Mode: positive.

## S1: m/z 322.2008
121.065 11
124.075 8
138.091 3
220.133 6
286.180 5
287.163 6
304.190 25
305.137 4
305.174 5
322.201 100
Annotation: The ion is C18H28NO4+. (p = 1.00). It comes off at 7.0 min.
Peak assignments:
m/z 121.065 C8H9O+
m/z 124.075 C7H10NO+
m/z 138.091 C8H12NO+
m/z 220.133 C13H18NO2+
m/z 286.180 C18H24NO2+ (loss of 2 H2O)
m/z 287.163 C18H23O3+ (loss of H2O + NH3)
m/z 304.190 C18H26NO3+ (loss of H2O)
m/z 305.174 C18H25O4+ (loss of NH3)
m/z 322.201 C18H28NO4+ (precursor)

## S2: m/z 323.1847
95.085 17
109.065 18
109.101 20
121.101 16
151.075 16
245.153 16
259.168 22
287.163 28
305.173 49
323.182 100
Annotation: Unknown. It comes off at 7.2 min.

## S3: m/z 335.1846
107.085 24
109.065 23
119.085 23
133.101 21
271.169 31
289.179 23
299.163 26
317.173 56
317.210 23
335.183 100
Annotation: The ion is C19H27O5+. (p = 1.00). It comes off at 7.5 min.
Peak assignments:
m/z 107.085 C8H11+
m/z 109.065 C7H9O+
m/z 119.085 C9H11+
m/z 271.169 C18H23O2+ (loss of CH2O2 + H2O)
m/z 289.179 C18H25O3+ (loss of CH2O2)
m/z 299.163 C19H23O3+ (loss of 2 H2O)
m/z 317.173 C19H25O4+ (loss of H2O)
m/z 335.183 C19H27O5+ (precursor)

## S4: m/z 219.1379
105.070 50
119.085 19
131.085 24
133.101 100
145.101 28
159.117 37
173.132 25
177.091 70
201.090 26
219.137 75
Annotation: The ion is C14H19O2+. (p = 0.99). It comes off at 6.9 min.
Peak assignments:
m/z 105.070 C8H9+
m/z 119.085 C9H11+
m/z 131.085 C10H11+ (loss of C4H8O2)
m/z 159.117 C12H15+ (loss of C2H4O2)
m/z 173.132 C13H17+ (loss of CH2O2)
m/z 177.091 C11H13O2+ (loss of C3H6)
m/z 219.137 C14H19O2+ (precursor)

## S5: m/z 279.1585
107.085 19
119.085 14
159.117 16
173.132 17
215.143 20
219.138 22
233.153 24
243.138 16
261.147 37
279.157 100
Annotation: Ion C16H23O4+, likely [M+H]+ of C16H22O4; structure open. (p = 0.89). It comes off at 7.4 min.
Peak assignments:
m/z 107.085 C8H11+
m/z 119.085 C9H11+
m/z 159.117 C12H15+
m/z 173.132 C13H17+
m/z 215.143 C15H19O+ (loss of CH2O2 + H2O)
m/z 219.138 C14H19O2+ (loss of C2H4O2)
m/z 233.153 C15H21O2+ (loss of CH2O2)
m/z 243.138 C16H19O2+ (loss of 2 H2O)
m/z 261.147 C16H21O3+ (loss of H2O)
m/z 279.157 C16H23O4+ (precursor)

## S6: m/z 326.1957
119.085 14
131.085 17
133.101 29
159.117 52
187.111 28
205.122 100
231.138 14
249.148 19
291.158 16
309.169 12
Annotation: Ion C17H28NO5+, likely [M+NH4]+ of C17H24O5; structure open. (p = 0.99). It comes off at 7.4 min.
Peak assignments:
m/z 119.085 C9H11+
m/z 131.085 C10H11+
m/z 159.117 C12H15+
m/z 205.122 C13H17O2+
m/z 231.138 C15H19O2+ (loss of C2H9NO3)
m/z 249.148 C15H21O3+ (loss of C2H7NO2)
m/z 291.158 C17H23O4+ (loss of H2O + NH3)
m/z 309.169 C17H25O5+ (loss of NH3)

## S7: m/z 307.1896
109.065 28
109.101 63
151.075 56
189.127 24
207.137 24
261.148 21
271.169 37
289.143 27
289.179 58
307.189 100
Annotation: The ion is C18H27O4+. (p = 0.99). It comes off at 6.7 min.
Peak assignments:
m/z 109.065 C7H9O+
m/z 109.101 C8H13+
m/z 151.075 C9H11O2+
m/z 189.127 C13H17O+
m/z 207.137 C13H19O2+
m/z 261.148 C16H21O3+ (loss of C2H6O)
m/z 271.169 C18H23O2+ (loss of 2 H2O)
m/z 289.179 C18H25O3+ (loss of H2O)
m/z 307.189 C18H27O4+ (precursor)

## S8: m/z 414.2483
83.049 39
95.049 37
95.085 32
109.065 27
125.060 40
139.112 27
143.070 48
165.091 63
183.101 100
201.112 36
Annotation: Ion C21H36NO7+, likely [M+H]+ of C21H35NO7; structure open. (p = 0.90). It comes off at 6.9 min.
Peak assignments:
m/z 83.049 C5H7O+
m/z 95.049 C6H7O+
m/z 95.085 C7H11+
m/z 109.065 C7H9O+
m/z 125.060 C7H9O2+
m/z 139.112 C9H15O+
m/z 143.070 C7H11O3+
m/z 165.091 C10H13O2+
m/z 183.101 C10H15O3+
m/z 201.112 C10H17O4+

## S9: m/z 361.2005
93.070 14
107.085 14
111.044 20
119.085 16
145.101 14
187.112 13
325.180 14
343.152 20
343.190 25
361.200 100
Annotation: The ion is C21H29O5+. (p = 1.00). It comes off at 7.3 min.
Peak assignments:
m/z 93.070 C7H9+
m/z 107.085 C8H11+
m/z 111.044 C6H7O2+
m/z 119.085 C9H11+
m/z 187.112 C13H15O+
m/z 325.180 C21H25O3+ (loss of 2 H2O)
m/z 343.190 C21H27O4+ (loss of H2O)
m/z 361.200 C21H29O5+ (precursor)

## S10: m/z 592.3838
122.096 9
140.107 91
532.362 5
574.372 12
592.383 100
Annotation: The ion is C33H54NO8+. (p = 0.91). It comes off at 7.0 min.
Peak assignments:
m/z 122.096 C8H12N+
m/z 140.107 C8H14NO+
m/z 532.362 C31H50NO6+ (loss of C2H4O2)
m/z 574.372 C33H52NO7+ (loss of H2O)
m/z 592.383 C33H54NO8+ (precursor)

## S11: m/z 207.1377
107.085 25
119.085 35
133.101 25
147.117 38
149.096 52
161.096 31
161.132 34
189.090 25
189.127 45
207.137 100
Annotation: The ion is C13H19O2+. (p = 1.00). It comes off at 6.7 min.
Peak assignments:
m/z 107.085 C8H11+
m/z 119.085 C9H11+ (loss of C4H8O2)
m/z 147.117 C11H15+ (loss of C2H4O2)
m/z 149.096 C10H13O+ (loss of C3H6O)
m/z 161.096 C11H13O+ (loss of C2H6O)
m/z 161.132 C12H17+ (loss of CH2O2)
m/z 189.127 C13H17O+ (loss of H2O)
m/z 207.137 C13H19O2+ (precursor)

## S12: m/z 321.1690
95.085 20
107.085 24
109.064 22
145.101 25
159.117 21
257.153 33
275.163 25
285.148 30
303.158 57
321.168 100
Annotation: Ion C18H25O5+, likely [M+H]+ of C18H24O5; structure open. (p = 0.91). It comes off at 6.7 min.
Peak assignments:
m/z 95.085 C7H11+
m/z 107.085 C8H11+
m/z 109.064 C7H9O+
m/z 159.117 C12H15+
m/z 257.153 C17H21O2+ (loss of CH2O2 + H2O)
m/z 275.163 C17H23O3+ (loss of CH2O2)
m/z 285.148 C18H21O3+ (loss of 2 H2O)
m/z 303.158 C18H23O4+ (loss of H2O)
m/z 321.168 C18H25O5+ (precursor)

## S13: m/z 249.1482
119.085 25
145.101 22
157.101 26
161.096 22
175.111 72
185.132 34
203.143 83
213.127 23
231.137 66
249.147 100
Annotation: The ion is C15H21O3+. (p = 1.00). It comes off at 7.0 min.
Peak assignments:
m/z 119.085 C9H11+
m/z 157.101 C12H13+ (loss of C3H8O3)
m/z 161.096 C11H13O+ (loss of C4H8O2)
m/z 175.111 C12H15O+ (loss of C3H6O2)
m/z 185.132 C14H17+ (loss of CH2O2 + H2O)
m/z 203.143 C14H19O+ (loss of CH2O2)
m/z 213.127 C15H17O+ (loss of 2 H2O)
m/z 231.137 C15H19O2+ (loss of H2O)
m/z 249.147 C15H21O3+ (precursor)

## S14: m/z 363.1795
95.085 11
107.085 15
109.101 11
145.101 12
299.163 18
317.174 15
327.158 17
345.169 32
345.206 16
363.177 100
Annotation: Unknown. It comes off at 7.2 min.

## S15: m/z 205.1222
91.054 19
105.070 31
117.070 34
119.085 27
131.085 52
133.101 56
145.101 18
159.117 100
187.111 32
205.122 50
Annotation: The ion is C13H17O2+. (p = 1.00). It comes off at 7.4 min.
Peak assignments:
m/z 91.054 C7H7+
m/z 105.070 C8H9+
m/z 117.070 C9H9+ (loss of C4H8O2)
m/z 119.085 C9H11+ (loss of C4H6O2)
m/z 131.085 C10H11+ (loss of C3H6O2)
m/z 159.117 C12H15+ (loss of CH2O2)
m/z 187.111 C13H15O+ (loss of H2O)
m/z 205.122 C13H17O2+ (precursor)

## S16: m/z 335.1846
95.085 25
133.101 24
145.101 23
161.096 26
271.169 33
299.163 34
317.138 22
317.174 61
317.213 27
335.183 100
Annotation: The ion is C19H27O5+. (p = 1.00). It comes off at 6.7 min.
Peak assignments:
m/z 95.085 C7H11+
m/z 161.096 C11H13O+
m/z 271.169 C18H23O2+ (loss of CH2O2 + H2O)
m/z 299.163 C19H23O3+ (loss of 2 H2O)
m/z 317.174 C19H25O4+ (loss of H2O)
m/z 335.183 C19H27O5+ (precursor)

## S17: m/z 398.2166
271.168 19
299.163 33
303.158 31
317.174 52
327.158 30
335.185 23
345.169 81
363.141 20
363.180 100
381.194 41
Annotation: Ion C20H32NO7+, likely [M+NH4]+ of C20H28O7; structure open. (p = 0.94). It comes off at 6.7 min.
Peak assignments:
m/z 271.168 C18H23O2+
m/z 299.163 C19H23O3+ (loss of CH9NO4)
m/z 303.158 C18H23O4+ (loss of C2H9NO3)
m/z 317.174 C19H25O4+ (loss of CH7NO3)
m/z 327.158 C20H23O4+ (loss of H9NO3)
m/z 335.185 C19H27O5+ (loss of CH5NO2)
m/z 345.169 C20H25O5+ (loss of 2 H2O + NH3)
m/z 363.180 C20H27O6+ (loss of H2O + NH3)

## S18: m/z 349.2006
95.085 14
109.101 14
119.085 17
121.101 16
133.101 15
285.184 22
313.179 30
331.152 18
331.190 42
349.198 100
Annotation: The ion is C20H29O5+. (p = 1.00). It comes off at 7.5 min.
Peak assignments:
m/z 95.085 C7H11+
m/z 109.101 C8H13+
m/z 119.085 C9H11+
m/z 285.184 C19H25O2+ (loss of CH2O2 + H2O)
m/z 313.179 C20H25O3+ (loss of 2 H2O)
m/z 331.190 C20H27O4+ (loss of H2O)
m/z 349.198 C20H29O5+ (precursor)

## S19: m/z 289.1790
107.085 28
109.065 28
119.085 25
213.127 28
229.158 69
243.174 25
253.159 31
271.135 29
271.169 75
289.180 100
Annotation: The ion is C18H25O3+. (p = 1.00). It comes off at 7.0 min.
Peak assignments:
m/z 107.085 C8H11+
m/z 109.065 C7H9O+
m/z 119.085 C9H11+
m/z 213.127 C15H17O+ (loss of C3H8O2)
m/z 229.158 C16H21O+ (loss of C2H4O2)
m/z 243.174 C17H23O+ (loss of CH2O2)
m/z 253.159 C18H21O+ (loss of 2 H2O)
m/z 271.169 C18H23O2+ (loss of H2O)
m/z 289.180 C18H25O3+ (precursor)

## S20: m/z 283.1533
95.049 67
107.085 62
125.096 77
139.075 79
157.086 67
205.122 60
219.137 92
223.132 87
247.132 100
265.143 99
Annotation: The ion is C15H23O5+. (p = 1.00). It comes off at 6.7 min.
Peak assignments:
m/z 95.049 C6H7O+
m/z 107.085 C8H11+
m/z 125.096 C8H13O+
m/z 139.075 C8H11O2+
m/z 157.086 C8H13O3+
m/z 205.122 C13H17O2+ (loss of C2H6O3)
m/z 219.137 C14H19O2+ (loss of CH2O2 + H2O)
m/z 223.132 C13H19O3+ (loss of C2H4O2)
m/z 247.132 C15H19O3+ (loss of 2 H2O)
m/z 265.143 C15H21O4+ (loss of H2O)

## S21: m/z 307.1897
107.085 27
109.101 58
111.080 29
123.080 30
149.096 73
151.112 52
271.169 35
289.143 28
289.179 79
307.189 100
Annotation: The ion is C18H27O4+. (p = 1.00). It comes off at 7.5 min.
Peak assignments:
m/z 107.085 C8H11+
m/z 109.101 C8H13+
m/z 111.080 C7H11O+
m/z 123.080 C8H11O+
m/z 149.096 C10H13O+
m/z 151.112 C10H15O+
m/z 271.169 C18H23O2+ (loss of 2 H2O)
m/z 289.179 C18H25O3+ (loss of H2O)
m/z 307.189 C18H27O4+ (precursor)

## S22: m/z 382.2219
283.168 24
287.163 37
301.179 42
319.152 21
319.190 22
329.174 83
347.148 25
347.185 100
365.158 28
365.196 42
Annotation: Ion C20H32NO6+, likely [M+NH4]+ of C20H28O6; structure open. (p = 0.98). It comes off at 7.1 min.
Peak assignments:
m/z 283.168 C19H23O2+ (loss of CH9NO4)
m/z 287.163 C18H23O3+ (loss of C2H9NO3)
m/z 301.179 C19H25O3+ (loss of CH7NO3)
m/z 319.152 C18H23O5+ (loss of C2H9NO)
m/z 319.190 C19H27O4+ (loss of CH5NO2)
m/z 329.174 C20H25O4+ (loss of 2 H2O + NH3)
m/z 347.185 C20H27O5+ (loss of H2O + NH3)
m/z 365.196 C20H29O6+ (loss of NH3)

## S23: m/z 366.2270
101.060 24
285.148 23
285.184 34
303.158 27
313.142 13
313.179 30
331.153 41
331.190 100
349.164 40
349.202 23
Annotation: Ion C20H32NO5+, likely [M+NH4]+ of C20H28O5; structure open. (p = 0.97). It comes off at 7.4 min.
Peak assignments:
m/z 101.060 C5H9O2+
m/z 285.148 C18H21O3+ (loss of C2H11NO2)
m/z 285.184 C19H25O2+ (loss of CH7NO3)
m/z 303.158 C18H23O4+ (loss of C2H9NO)
m/z 313.179 C20H25O3+ (loss of 2 H2O + NH3)
m/z 331.190 C20H27O4+ (loss of H2O + NH3)
m/z 349.202 C20H29O5+ (loss of NH3)

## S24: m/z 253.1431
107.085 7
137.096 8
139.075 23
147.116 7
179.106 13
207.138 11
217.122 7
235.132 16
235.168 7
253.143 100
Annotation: Ion C14H21O4+, likely [M+H]+ of C14H20O4; structure open. (p = 0.86). It comes off at 7.2 min.
Peak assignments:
m/z 107.085 C8H11+
m/z 137.096 C9H13O+
m/z 139.075 C8H11O2+
m/z 147.116 C11H15+
m/z 179.106 C11H15O2+ (loss of C3H6O2)
m/z 207.138 C13H19O2+ (loss of CH2O2)
m/z 217.122 C14H17O2+ (loss of 2 H2O)
m/z 235.132 C14H19O3+ (loss of H2O)
m/z 253.143 C14H21O4+ (precursor)

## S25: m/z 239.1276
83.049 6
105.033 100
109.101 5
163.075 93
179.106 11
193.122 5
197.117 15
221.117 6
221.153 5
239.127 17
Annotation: Ion C13H19O4+, likely [M+H]+ of C13H18O4; structure open. (p = 0.97). It comes off at 7.5 min.
Peak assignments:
m/z 83.049 C5H7O+
m/z 105.033 C7H5O+
m/z 109.101 C8H13+
m/z 163.075 C10H11O2+ (loss of C3H8O2)
m/z 179.106 C11H15O2+ (loss of C2H4O2)
m/z 193.122 C12H17O2+ (loss of CH2O2)
m/z 197.117 C11H17O3+ (loss of C2H2O)
m/z 221.117 C13H17O3+ (loss of H2O)
m/z 239.127 C13H19O4+ (precursor)

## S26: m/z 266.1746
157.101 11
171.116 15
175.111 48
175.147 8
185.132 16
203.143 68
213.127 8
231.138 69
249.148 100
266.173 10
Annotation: Ion C15H24NO3+, likely [M+NH4]+ of C15H20O3; structure open. (p = 0.98). It comes off at 7.0 min.
Peak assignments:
m/z 157.101 C12H13+
m/z 171.116 C13H15+ (loss of C2H9NO3)
m/z 175.111 C12H15O+ (loss of C3H9NO2)
m/z 175.147 C13H19+ (loss of C2H5NO3)
m/z 185.132 C14H17+ (loss of CH7NO3)
m/z 203.143 C14H19O+ (loss of CH5NO2)
m/z 213.127 C15H17O+ (loss of 2 H2O + NH3)
m/z 231.138 C15H19O2+ (loss of H2O + NH3)
m/z 249.148 C15H21O3+ (loss of NH3)
m/z 266.173 C15H24NO3+ (precursor)

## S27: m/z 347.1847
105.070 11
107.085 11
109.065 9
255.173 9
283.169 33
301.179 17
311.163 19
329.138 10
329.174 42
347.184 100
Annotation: The ion is C20H27O5+. (p = 1.00). It comes off at 6.9 min.
Peak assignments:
m/z 105.070 C8H9+
m/z 107.085 C8H11+
m/z 109.065 C7H9O+
m/z 255.173 C18H23O+ (loss of C2H4O4)
m/z 283.169 C19H23O2+ (loss of CH2O2 + H2O)
m/z 301.179 C19H25O3+ (loss of CH2O2)
m/z 311.163 C20H23O3+ (loss of 2 H2O)
m/z 329.174 C20H25O4+ (loss of H2O)
m/z 347.184 C20H27O5+ (precursor)

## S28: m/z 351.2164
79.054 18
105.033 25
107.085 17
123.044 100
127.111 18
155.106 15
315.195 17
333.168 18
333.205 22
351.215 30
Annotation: The ion is C20H31O5+. (p = 1.00). It comes off at 6.9 min.
Peak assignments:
m/z 79.054 C6H7+
m/z 105.033 C7H5O+
m/z 107.085 C8H11+
m/z 123.044 C7H7O2+
m/z 127.111 C8H15O+
m/z 155.106 C9H15O2+
m/z 315.195 C20H27O3+ (loss of 2 H2O)
m/z 333.205 C20H29O4+ (loss of H2O)
m/z 351.215 C20H31O5+ (precursor)

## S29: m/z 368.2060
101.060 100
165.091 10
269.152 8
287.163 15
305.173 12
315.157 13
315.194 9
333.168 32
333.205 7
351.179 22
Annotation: Ion C19H30NO6+, likely [M+NH4]+ of C19H26O6; structure open. (p = 0.95). It comes off at 7.0 min.
Peak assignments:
m/z 101.060 C5H9O2+
m/z 165.091 C10H13O2+
m/z 269.152 C18H21O2+ (loss of CH9NO4)
m/z 287.163 C18H23O3+ (loss of CH7NO3)
m/z 305.173 C18H25O4+ (loss of CH5NO2)
m/z 333.168 C19H25O5+ (loss of H2O + NH3)
m/z 351.179 C19H27O6+ (loss of NH3)

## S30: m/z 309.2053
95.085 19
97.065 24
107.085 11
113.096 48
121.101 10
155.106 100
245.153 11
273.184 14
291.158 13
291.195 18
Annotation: The ion is C18H29O4+. (p = 1.00). It comes off at 7.4 min.
Peak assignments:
m/z 95.085 C7H11+
m/z 97.065 C6H9O+
m/z 107.085 C8H11+
m/z 113.096 C7H13O+
m/z 155.106 C9H15O2+
m/z 245.153 C16H21O2+ (loss of C2H8O2)
m/z 273.184 C18H25O2+ (loss of 2 H2O)
m/z 291.195 C18H27O3+ (loss of H2O)
